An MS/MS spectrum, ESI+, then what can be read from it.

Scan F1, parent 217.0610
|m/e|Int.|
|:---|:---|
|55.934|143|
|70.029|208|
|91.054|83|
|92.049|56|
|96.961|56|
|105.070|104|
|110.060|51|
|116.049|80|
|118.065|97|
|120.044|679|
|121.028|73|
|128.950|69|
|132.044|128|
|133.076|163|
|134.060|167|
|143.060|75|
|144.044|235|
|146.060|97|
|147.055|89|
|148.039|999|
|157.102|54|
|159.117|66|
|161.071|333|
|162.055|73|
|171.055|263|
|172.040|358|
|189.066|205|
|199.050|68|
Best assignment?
Likely formula C11H8N2O3 ([M+H]+, ion C11H9N2O3+). Confidence 0.85. tR 235 s.
Peak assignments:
199.050 = C11H7N2O2+ loss of H2O
189.066 = C10H9N2O2+ loss of CO
172.040 = C10H6NO2+ loss of CH3NO
171.055 = C10H7N2O+ loss of CH2O2
162.055 = C9H8NO2+ loss of C2HNO
161.071 = C9H9N2O+ loss of C2O2
148.039 = C8H6NO2+ loss of C3H3NO
147.055 = C8H7N2O+ loss of C3H2O2
146.060 = C9H8NO+ loss of C2HNO2
144.044 = C9H6NO+ loss of C2H3NO2
143.060 = C9H7N2+ loss of C2H2O3
134.060 = C8H8NO+ loss of C3HNO2
133.076 = C8H9N2+ loss of C3O3
132.044 = C8H6NO+ loss of C3H3NO2
121.028 = C7H5O2+ loss of C4H4N2O
120.044 = C7H6NO+ loss of C4H3NO2
118.065 = C8H8N+ loss of C3HNO3
116.049 = C8H6N+
105.070 = C8H9+
92.049 = C6H6N+
91.054 = C7H7+
70.029 = C3H4NO+

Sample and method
Source: Piper
Instrument: Orbitrap ID-X
Preparation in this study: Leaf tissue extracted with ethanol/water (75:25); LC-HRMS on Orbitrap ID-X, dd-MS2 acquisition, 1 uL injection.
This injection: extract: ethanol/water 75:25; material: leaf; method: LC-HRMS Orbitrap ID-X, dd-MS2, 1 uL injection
Study: Piper Plants LC-HRMS Screening
